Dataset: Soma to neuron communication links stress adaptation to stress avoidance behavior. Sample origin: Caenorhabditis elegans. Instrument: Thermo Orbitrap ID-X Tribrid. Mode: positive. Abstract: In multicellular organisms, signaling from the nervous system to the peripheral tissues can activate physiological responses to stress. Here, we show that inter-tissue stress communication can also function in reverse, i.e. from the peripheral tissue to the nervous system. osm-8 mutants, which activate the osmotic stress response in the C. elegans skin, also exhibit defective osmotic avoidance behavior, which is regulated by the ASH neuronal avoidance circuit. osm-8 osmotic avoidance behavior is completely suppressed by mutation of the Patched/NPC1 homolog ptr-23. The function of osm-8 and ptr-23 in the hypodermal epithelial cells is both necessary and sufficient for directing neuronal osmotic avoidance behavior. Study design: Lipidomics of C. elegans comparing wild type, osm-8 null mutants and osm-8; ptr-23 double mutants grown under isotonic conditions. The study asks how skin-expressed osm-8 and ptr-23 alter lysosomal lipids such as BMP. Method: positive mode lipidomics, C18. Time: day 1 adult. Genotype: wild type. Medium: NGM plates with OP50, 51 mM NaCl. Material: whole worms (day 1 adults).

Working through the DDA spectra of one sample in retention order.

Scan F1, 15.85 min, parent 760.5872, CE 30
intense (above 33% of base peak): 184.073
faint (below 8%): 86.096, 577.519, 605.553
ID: Likely formula C42H82NO8P ([M+H]+, ion C42H83NO8P+). Class: Glycerophospholipids. Estimated probability 0.93.
Fragment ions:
  184.073 = C5H15NO4P+
  577.519 = C37H69O4+ (loss of C5H14NO4P)

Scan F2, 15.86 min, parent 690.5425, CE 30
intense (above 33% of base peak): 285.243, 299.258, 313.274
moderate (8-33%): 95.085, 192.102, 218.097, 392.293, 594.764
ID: Likely formula C38H76NO7P ([M+H]+, ion C38H77NO7P+). Estimated probability 0.97.
Fragment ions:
  95.085 = C7H11+
  192.102 = C11H14NO2+
  285.243 = C17H33O3+
  299.258 = C18H35O3+
  313.274 = C19H37O3+
  392.293 = C20H43NO4P+

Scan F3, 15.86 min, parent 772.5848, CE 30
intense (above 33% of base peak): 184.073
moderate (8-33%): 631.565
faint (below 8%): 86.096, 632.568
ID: The ion is C43H83NO8P+. Class: Glycerophospholipids. Estimated probability 1.00.
Fragment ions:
  184.073 = C5H15NO4P+
  631.565 = C41H75O4+ (loss of C2H8NO4P)

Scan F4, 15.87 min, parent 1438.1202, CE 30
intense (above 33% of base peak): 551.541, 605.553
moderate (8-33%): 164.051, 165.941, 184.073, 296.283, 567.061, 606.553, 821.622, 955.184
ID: Unknown.

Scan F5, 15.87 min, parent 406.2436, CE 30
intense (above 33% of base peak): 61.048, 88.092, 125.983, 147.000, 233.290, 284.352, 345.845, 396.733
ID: Not annotated.

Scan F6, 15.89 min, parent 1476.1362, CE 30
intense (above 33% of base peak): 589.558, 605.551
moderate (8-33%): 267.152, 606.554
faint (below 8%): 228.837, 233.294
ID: Not annotated.

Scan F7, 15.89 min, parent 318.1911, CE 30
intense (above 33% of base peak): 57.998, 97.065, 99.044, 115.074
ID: The ion is C15H28NO6+. Estimated probability 0.95.
Fragment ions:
  97.065 = C6H9O+
  99.044 = C5H7O2+
  115.074 = C6H11O2+
Ranked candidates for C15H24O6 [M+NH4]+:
  0.07 C=CC(=O)OCCOCC(C)(C)COCCOC(=O)C=C
  0.03 6-(6-prop-2-enoyloxyhexanoyloxy)hexanoic acid, C=CC(=O)OCCCCCC(=O)OCCCCCC(=O)O
  0.90 not listed

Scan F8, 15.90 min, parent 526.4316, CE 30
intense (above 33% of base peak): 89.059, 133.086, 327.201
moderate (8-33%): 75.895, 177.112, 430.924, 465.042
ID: Likely formula C27H56O8 ([M+NH4]+, ion C27H60NO8+). Estimated probability 0.96.
Fragment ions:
  327.201 = C14H31O8+ (loss of C13H29N)
Ranked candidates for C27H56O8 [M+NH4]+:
  0.19 CCCCCCCCCCCCCOCCOCCOCCOCCOCCOCCOCCO
  0.10 CCCCCCCCCCCC(C)OCCOCCOCCOCCOCCOCCOCCO (in silico)
  0.71 not listed

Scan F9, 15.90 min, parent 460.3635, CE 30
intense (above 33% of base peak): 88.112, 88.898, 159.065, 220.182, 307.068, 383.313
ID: The ion is C25H50NO6+. Estimated probability 0.96.
Fragment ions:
  159.065 = C7H11O4+
  220.182 = C15H24O+•

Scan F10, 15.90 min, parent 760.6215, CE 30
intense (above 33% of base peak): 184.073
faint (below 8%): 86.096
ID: Lipid PC O-35:1 (C43H86NO7P, [M+H]+); chains and positions are not fixed. Estimated probability 0.93.
Fragment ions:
  184.073 = C5H15NO4P+

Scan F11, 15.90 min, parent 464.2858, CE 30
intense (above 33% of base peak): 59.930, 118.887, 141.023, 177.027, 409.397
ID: No annotation.

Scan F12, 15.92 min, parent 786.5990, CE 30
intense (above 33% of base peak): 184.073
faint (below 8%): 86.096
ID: The ion is C44H85NO8P+. Estimated probability 1.00.
Fragment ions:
  184.073 = C5H15NO4P+

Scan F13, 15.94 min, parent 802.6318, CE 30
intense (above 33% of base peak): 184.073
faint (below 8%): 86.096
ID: Lipid PC 37:1 (C45H88NO8P, [M+H]+); chains and positions are not fixed. Estimated probability 1.00.
Fragment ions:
  184.073 = C5H15NO4P+

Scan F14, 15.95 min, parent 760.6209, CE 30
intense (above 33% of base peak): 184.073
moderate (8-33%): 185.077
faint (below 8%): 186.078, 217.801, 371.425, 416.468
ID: [M+H]+ of PC O-35:1, C43H86NO7P (rule-based lipid annotation). Sum composition; the individual chains are not resolved.
Fragment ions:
  184.073 = C5H15NO4P+

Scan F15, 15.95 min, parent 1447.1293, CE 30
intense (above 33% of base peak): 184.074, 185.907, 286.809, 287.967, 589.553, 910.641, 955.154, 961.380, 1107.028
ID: No annotation.

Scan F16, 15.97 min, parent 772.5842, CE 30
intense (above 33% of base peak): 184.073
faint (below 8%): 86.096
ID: Likely formula C43H82NO8P ([M+H]+, ion C43H83NO8P+). Estimated probability 0.99.
Fragment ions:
  184.073 = C5H15NO4P+

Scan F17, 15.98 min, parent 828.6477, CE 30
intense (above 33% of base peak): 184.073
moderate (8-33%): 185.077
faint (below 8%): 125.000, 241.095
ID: The ion is C47H91NO8P+. Estimated probability 0.98.
Fragment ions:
  184.073 = C5H15NO4P+

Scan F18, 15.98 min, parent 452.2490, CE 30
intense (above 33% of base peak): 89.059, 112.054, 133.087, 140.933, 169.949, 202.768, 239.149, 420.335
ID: Unknown.

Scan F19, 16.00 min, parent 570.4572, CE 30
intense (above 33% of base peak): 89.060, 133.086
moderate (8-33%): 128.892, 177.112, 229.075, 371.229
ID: Likely formula C29H60O9 ([M+NH4]+, ion C29H64NO9+). Class: Organooxygen compounds. Estimated probability 0.94.
Fragment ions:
  89.060 = C4H9O2+
  133.086 = C6H13O3+
  177.112 = C8H17O4+
Ranked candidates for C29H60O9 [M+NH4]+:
  0.26 CCCCCCCCCCCC(C)OCCOCCOCCOCCOCCOCCOCCOCCO
  0.14 CCCCCCCCCCCCCOCCOCCOCCOCCOCCOCCOCCOCCO
  0.04 CCCCCCCCCCC(CC)OCCOCCOCCOCCOCCOCCOCCOCCO (in silico)
  0.03 CCCCCCC(CCCCCC)OCCOCCOCCOCCOCCOCCOCCOCCO (in silico)
  0.53 not listed

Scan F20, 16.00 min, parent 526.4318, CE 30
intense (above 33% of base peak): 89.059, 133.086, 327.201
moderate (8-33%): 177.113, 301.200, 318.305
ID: Likely formula C27H56O8 ([M+NH4]+, ion C27H60NO8+). Estimated probability 0.97.
Fragment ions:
  327.201 = C14H31O8+ (loss of C13H29N)
Ranked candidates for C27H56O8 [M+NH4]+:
  0.19 CCCCCCCCCCCCCOCCOCCOCCOCCOCCOCCOCCO
  0.10 CCCCCCCCCCCC(C)OCCOCCOCCOCCOCCOCCOCCO (in silico)
  0.71 not listed
